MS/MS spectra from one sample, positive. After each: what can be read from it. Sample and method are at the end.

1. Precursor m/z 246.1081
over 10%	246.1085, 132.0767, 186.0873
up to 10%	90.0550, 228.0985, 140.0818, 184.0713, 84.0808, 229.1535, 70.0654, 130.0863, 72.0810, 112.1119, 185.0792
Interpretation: Ion formula C9H16N3O5+; adduct and structure open. RT 0.3 min.
Peaks:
  246.1085 = C9H16N3O5+ (precursor)
  228.0985 = C9H14N3O4+ loss of H2O
  186.0873 = C7H12N3O3+ loss of C2H4O2
  184.0713 = C7H10N3O3+ loss of C2H6O2
  140.0818 = C6H10N3O+
  132.0767 = C4H10N3O2+
  130.0863 = C6H12NO2+
  112.1119 = C7H14N+
  90.0550 = C3H8NO2+
  84.0808 = C5H10N+
  72.0810 = C4H10N+
  70.0654 = C4H8N+

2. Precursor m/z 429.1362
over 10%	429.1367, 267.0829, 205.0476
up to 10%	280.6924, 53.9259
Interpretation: Ion formula C17H26NaO11+; adduct and structure open. RT 0.4 min.
Peaks:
  429.1367 = C17H26NaO11+ (precursor)
  267.0829 = C11H16NaO6+
  205.0476 = C9H10NaO4+

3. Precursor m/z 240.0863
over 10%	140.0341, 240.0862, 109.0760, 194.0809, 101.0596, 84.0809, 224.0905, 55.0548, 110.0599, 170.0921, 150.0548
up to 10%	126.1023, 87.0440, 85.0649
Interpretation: Likely formula C11H13NO5 ([M+H]+, ion C11H14NO5+). RT 0.4 min.
Peaks:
  240.0862 = C11H14NO5+ (precursor)
  194.0809 = C10H12NO3+ loss of CH2O2
  150.0548 = C8H8NO2+ loss of C3H6O3
  140.0341 = C6H6NO3+
  110.0599 = C6H8NO+
  101.0596 = C5H9O2+
  87.0440 = C4H7O2+
  85.0649 = C5H9O+
  84.0809 = C5H10N+
  55.0548 = C4H7+

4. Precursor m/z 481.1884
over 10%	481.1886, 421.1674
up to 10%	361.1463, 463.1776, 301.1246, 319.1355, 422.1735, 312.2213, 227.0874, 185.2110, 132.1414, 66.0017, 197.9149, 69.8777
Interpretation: Likely formula C18H34O13 ([M+Na]+, ion C18H34NaO13+). RT 0.4 min.
Peaks:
  481.1886 = C18H34NaO13+ (precursor)
  463.1776 = C18H32NaO12+ loss of H2O
  421.1674 = C16H30NaO11+ loss of C2H4O2
  361.1463 = C14H26NaO9+
  319.1355 = C12H24NaO8+
  301.1246 = C12H22NaO7+

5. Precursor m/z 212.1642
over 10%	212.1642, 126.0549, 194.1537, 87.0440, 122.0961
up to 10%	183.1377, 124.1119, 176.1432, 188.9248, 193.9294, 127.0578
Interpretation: Ion formula C12H22NO2+; adduct and structure open. RT 0.5 min.
Peaks:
  212.1642 = C12H22NO2+ (precursor)
  194.1537 = C12H20NO+ loss of H2O
  183.1377 = C11H19O2+ loss of CH3N
  176.1432 = C12H18N+ loss of 2 H2O
  126.0549 = C6H8NO2+ loss of C6H14
  124.1119 = C8H14N+ loss of C4H8O2
  122.0961 = C8H12N+ loss of C4H10O2
  87.0440 = C4H7O2+

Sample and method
Organism: Homo sapiens
Acquired on: Q Exactive
Preparation in this study: Stool extracted with ethanol-water (9:1); reverse-phase C18 LC-MS/MS on a Q Exactive, positive electrospray mode, 5 uL injection.
Time: visit 2
Extract: ethanol-water (9:1)
Material: stool
Treatment: sleep restriction/sleep loss
Method: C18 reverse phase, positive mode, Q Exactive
Data set: ONR Primary - Stool
